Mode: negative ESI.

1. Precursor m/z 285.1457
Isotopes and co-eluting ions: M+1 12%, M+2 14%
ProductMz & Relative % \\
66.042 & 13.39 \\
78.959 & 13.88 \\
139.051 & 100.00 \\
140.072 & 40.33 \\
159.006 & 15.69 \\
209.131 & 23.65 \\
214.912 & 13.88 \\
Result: Likely formula C13H22N2O5 ([M-H]-, ion C13H21N2O5-). Likely class: Carboxylic acids and derivatives. Confidence 0.95. Retention 1.8 min. CE 77.
Peaks: 139.051 = C6H7N2O2-; 140.072 = C7H10NO2-

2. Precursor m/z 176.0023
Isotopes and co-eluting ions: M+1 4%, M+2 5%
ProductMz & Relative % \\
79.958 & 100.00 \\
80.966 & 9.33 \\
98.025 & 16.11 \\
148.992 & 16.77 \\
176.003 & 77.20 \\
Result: Likely formula C5H7NO4S ([M-H]-, ion C5H6NO4S-). Confidence 0.94. Retention 1.9 min. CE 77.
Chance of each structure for C5H7NO4S [M-H]-: 2-amino-2H-pyran-3-sulfonic acid, NC1OC=CC=C1S(=O)(=O)O 0.08; Tidiacic, O=C(O)C1CSC(C(=O)O)N1 0.04; not listed 0.88
Peaks: 80.966 = HO3S- (C5H5NO lost); 98.025 = C4H4NO2- (CH2O2S lost); 148.992 = C4H5O4S- (HCN lost); 176.003 = precursor

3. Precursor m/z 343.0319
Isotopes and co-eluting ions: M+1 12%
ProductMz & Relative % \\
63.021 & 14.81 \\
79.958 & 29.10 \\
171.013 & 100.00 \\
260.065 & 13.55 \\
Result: Ion formula C14H15O6S2-; adduct and structure open. Another ion of the same compound would help confirm this. Confidence 0.96. Retention 1.9 min. CE 77.
Peaks: 171.013 = C7H7O3S-

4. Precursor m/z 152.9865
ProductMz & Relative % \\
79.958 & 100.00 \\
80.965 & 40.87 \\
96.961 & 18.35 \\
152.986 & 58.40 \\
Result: Likely formula C3H6O5S ([M-H]-, ion C3H5O5S-). Confidence 0.96. Retention 1.9 min. CE 77.
Chance of each structure for C3H6O5S [M-H]-: 2-oxopropyl hydrogen sulfate, CC(=O)COS(=O)(=O)O 0.15; 2-hydroxy-1-oxopropane-1-sulfonic acid, CC(O)C(=O)S(=O)(=O)O 0.14; ethoxy(oxo)methanesulfonic acid, CCOC(=O)S(=O)(=O)O 0.05; oxiran-2-ylmethyl hydrogen sulfate, O=S(=O)(O)OCC1CO1 0.04; not listed 0.62
Peaks: 80.965 = HO3S- (C3H4O2 lost); 96.961 = HO4S- (C3H4O lost); 152.986 = precursor

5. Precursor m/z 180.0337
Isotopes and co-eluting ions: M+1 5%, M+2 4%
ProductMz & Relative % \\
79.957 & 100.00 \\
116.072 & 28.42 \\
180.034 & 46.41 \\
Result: Likely formula C5H11NO4S ([M-H]-, ion C5H10NO4S-). Confidence 0.99. Retention 1.8 min. CE 77.
Chance of each structure for C5H11NO4S [M-H]-: CC(C)C(N)C(=O)S(=O)(=O)O (in silico) 0.15; diethylamino(oxo)methanesulfonic acid, CCN(CC)C(=O)S(=O)(=O)O 0.06; Acamprosate, CC(=O)NCCCS(=O)(=O)O 0.04; 2-(propanoylamino)ethanesulfonic acid, CCC(=O)NCCS(=O)(=O)O 0.03; not listed 0.72
Peaks: 116.072 = C5H10NO2- (O2S lost); 180.034 = precursor

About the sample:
Species: Escherichia coli
Instrument: Thermo Orbitrap Exploris 240
Treatment: untreated growth control
Material: bacterial cell pellet
Time: 0 h
Strain: clinical isolate
Title: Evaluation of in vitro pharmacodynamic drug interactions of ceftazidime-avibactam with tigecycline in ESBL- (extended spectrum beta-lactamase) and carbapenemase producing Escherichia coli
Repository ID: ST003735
